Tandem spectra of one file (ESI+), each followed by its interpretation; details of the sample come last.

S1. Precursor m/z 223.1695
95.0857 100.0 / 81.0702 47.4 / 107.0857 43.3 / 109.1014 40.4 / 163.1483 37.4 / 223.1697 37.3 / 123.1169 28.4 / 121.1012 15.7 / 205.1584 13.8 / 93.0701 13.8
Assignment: The ion is C14H23O2+. RT 157 s.
Peaks: m/z 223.1697 precursor; m/z 205.1584 C14H21O+ (H2O lost); m/z 163.1483 C12H19+ (C2H4O2 lost); m/z 123.1169 C9H15+ (C5H8O2 lost); m/z 121.1012 C9H13+ (C5H10O2 lost); m/z 109.1014 C8H13+ (C6H10O2 lost); m/z 107.0857 C8H11+ (C6H12O2 lost); m/z 95.0857 C7H11+ (C7H12O2 lost); m/z 93.0701 C7H9+ (C7H14O2 lost); m/z 81.0702 C6H9+ (C8H14O2 lost)

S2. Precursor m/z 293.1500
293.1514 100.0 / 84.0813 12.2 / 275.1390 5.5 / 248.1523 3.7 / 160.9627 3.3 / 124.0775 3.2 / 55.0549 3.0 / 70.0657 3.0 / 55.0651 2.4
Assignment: Best ion formula, uncertain: C15H21N2O4+. This ion alone may not settle the call. RT 156 s.
Peaks: m/z 293.1514 precursor; m/z 275.1390 C15H19N2O3+ (H2O lost); m/z 248.1523 C14H20N2O2+•; m/z 84.0813 C5H10N+; m/z 70.0657 C4H8N+; m/z 55.0549 C4H7+

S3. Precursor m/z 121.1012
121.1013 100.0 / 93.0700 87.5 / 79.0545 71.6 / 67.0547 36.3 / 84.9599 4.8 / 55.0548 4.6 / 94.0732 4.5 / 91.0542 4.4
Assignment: The ion is C9H13+. RT 161 s.
Peaks: m/z 121.1013 precursor; m/z 93.0700 C7H9+ (C2H4 lost); m/z 91.0542 C7H7+ (C2H6 lost); m/z 79.0545 C6H7+ (C3H6 lost); m/z 67.0547 C5H7+ (C4H6 lost); m/z 55.0548 C4H7+ (C5H6 lost)

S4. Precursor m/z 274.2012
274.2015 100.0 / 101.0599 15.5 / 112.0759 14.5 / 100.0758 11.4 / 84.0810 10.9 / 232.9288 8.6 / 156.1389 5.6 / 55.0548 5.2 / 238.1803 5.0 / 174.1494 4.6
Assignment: Ion C14H28NO4+, likely [M+H]+ of C14H27NO4; structure open. Likely class: Fatty Acyls. RT 163 s.
Possible structures for C14H27NO4 [M+H]+ (probability): O=C(O)CCCCCCCCNCCCCC(=O)O (in silico), p=0.13; not listed, p=0.87
Peaks: m/z 274.2015 precursor; m/z 238.1803 C14H24NO2+ (2 H2O lost); m/z 174.1494 C9H20NO2+ (C5H8O2 lost); m/z 156.1389 C9H18NO+ (C5H10O3 lost); m/z 112.0759 C6H10NO+ (C8H18O3 lost); m/z 101.0599 C5H9O2+ (C9H19NO2 lost); m/z 100.0758 C5H10NO+ (C9H18O3 lost); m/z 84.0810 C5H10N+ (C9H18O4 lost); m/z 55.0548 C4H7+

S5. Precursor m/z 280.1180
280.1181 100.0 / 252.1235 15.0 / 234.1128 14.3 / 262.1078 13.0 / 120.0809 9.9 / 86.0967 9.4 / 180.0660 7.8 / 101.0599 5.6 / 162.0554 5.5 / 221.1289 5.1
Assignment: The ion is C14H18NO5+. RT 164 s.
Peaks: m/z 280.1181 precursor; m/z 262.1078 C14H16NO4+ (H2O lost); m/z 252.1235 C13H18NO4+ (CO lost); m/z 234.1128 C13H16NO3+ (CH2O2 lost); m/z 180.0660 C9H10NO3+ (C5H8O2 lost); m/z 162.0554 C9H8NO2+ (C5H10O3 lost); m/z 120.0809 C8H10N+ (C6H8O5 lost); m/z 101.0599 C5H9O2+ (C9H9NO3 lost); m/z 86.0967 C5H12N+ (C9H6O5 lost)

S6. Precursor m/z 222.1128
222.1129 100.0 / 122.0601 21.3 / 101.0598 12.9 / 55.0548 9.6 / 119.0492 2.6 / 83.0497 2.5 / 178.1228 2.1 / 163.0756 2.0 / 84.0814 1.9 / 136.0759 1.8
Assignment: The ion is C12H16NO3+. RT 163 s.
Possible structures for C12H16NO3 [M]+ (probability): CC(=O)c1ccc[n+](CCCCC(=O)O)c1 (in silico), p=0.20; not listed, p=0.80
Peaks: m/z 222.1129 precursor; m/z 178.1228 C11H16NO+ (CO2 lost); m/z 163.0756 C10H11O2+ (C2H5NO lost); m/z 136.0759 C8H10NO+ (C4H6O2 lost); m/z 122.0601 C7H8NO+ (C5H8O2 lost); m/z 119.0492 C8H7O+ (C4H9NO2 lost); m/z 101.0598 C5H9O2+ (C7H7NO lost); m/z 84.0814 C5H10N+ (C7H6O3 lost); m/z 83.0497 C5H7O+ (C7H9NO2 lost); m/z 55.0548 C4H7+ (C8H9NO3 lost)

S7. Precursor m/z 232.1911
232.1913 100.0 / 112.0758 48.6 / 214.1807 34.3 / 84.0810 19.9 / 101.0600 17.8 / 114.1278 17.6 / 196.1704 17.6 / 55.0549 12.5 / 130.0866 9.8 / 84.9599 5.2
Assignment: Ion C12H26NO3+, likely [M+H]+ of C12H25NO3; structure open. RT 160 s.
Peaks: m/z 232.1913 precursor; m/z 214.1807 C12H24NO2+ (H2O lost); m/z 196.1704 C12H22NO+ (2 H2O lost); m/z 130.0866 C6H12NO2+ (C6H14O lost); m/z 114.1278 C7H16N+ (C5H10O3 lost); m/z 112.0758 C6H10NO+ (C6H16O2 lost); m/z 101.0600 C5H9O2+ (C7H17NO lost); m/z 84.0810 C5H10N+ (C7H16O3 lost); m/z 55.0549 C4H7+ (C8H19NO3 lost)

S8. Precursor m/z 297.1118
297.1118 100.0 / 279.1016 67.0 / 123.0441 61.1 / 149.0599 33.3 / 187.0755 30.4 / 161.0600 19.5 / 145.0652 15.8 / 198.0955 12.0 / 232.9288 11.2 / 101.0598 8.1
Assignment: The ion is C18H17O4+. RT 162 s.
Peaks: m/z 297.1118 precursor; m/z 279.1016 C18H15O3+ (H2O lost); m/z 187.0755 C12H11O2+ (C6H6O2 lost); m/z 161.0600 C10H9O2+ (C8H8O2 lost); m/z 149.0599 C9H9O2+ (C9H8O2 lost); m/z 145.0652 C10H9O+ (C8H8O3 lost); m/z 123.0441 C7H7O2+ (C11H10O2 lost); m/z 101.0598 C5H9O2+ (C13H8O2 lost)

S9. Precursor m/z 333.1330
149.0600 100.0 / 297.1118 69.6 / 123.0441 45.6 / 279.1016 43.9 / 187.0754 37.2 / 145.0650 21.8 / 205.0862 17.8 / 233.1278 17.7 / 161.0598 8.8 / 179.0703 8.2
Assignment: The ion is C18H21O6+. RT 162 s.
Peaks: m/z 297.1118 C18H17O4+ (2 H2O lost); m/z 279.1016 C18H15O3+ (3 H2O lost); m/z 205.0862 C12H13O3+ (C6H8O3 lost); m/z 187.0754 C12H11O2+ (C6H10O4 lost); m/z 179.0703 C10H11O3+ (C8H10O3 lost); m/z 161.0598 C10H9O2+ (C8H12O4 lost); m/z 149.0600 C9H9O2+ (C9H12O4 lost); m/z 145.0650 C10H9O+ (C8H12O5 lost); m/z 123.0441 C7H7O2+

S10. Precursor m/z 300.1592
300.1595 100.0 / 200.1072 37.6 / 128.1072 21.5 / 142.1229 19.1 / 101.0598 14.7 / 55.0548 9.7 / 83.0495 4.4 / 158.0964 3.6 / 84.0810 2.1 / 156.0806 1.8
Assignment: The ion is C18H22NO3+. RT 155 s.
Peaks: m/z 300.1595 precursor; m/z 200.1072 C13H14NO+ (C5H8O2 lost); m/z 158.0964 C11H12N+ (C7H10O3 lost); m/z 156.0806 C11H10N+ (C7H12O3 lost); m/z 142.1229 C8H16NO+ (C10H6O2 lost); m/z 128.1072 C7H14NO+ (C11H8O2 lost); m/z 101.0598 C5H9O2+ (C13H13NO lost); m/z 84.0810 C5H10N+; m/z 83.0495 C5H7O+; m/z 55.0548 C4H7+

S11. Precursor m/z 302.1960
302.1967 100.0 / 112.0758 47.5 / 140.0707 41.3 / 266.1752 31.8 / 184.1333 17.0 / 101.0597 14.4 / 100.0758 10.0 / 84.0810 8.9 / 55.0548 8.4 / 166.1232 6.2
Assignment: Ion C15H28NO5+, likely [M+H]+ of C15H27NO5; structure open. RT 158 s.
Peaks: m/z 302.1967 precursor; m/z 266.1752 C15H24NO3+ (2 H2O lost); m/z 184.1333 C10H18NO2+ (C5H10O3 lost); m/z 166.1232 C10H16NO+ (C5H12O4 lost); m/z 140.0707 C7H10NO2+ (C8H18O3 lost); m/z 112.0758 C6H10NO+ (C9H18O4 lost); m/z 101.0597 C5H9O2+; m/z 100.0758 C5H10NO+; m/z 84.0810 C5H10N+; m/z 55.0548 C4H7+

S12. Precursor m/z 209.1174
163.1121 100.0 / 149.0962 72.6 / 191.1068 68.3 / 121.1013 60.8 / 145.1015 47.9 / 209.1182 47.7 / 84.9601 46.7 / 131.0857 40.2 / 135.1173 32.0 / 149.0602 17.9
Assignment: The ion is C12H17O3+. RT 162 s.
Peaks: m/z 209.1182 precursor; m/z 191.1068 C12H15O2+ (H2O lost); m/z 163.1121 C11H15O+ (CH2O2 lost); m/z 149.0962 C10H13O+ (C2H4O2 lost); m/z 149.0602 C9H9O2+ (C3H8O lost); m/z 145.1015 C11H13+ (CH2O2 + H2O lost); m/z 135.1173 C10H15+ (C2H2O3 lost); m/z 131.0857 C10H11+ (C2H6O3 lost); m/z 121.1013 C9H13+ (C3H4O3 lost)

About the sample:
Organism: Rattus norvegicus
MS platform: Q Exactive
Preparation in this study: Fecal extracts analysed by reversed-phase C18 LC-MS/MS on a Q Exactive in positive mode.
Treatment: prebiotic diet
Material: feces
Study: ONR Primary - Rat - fecal
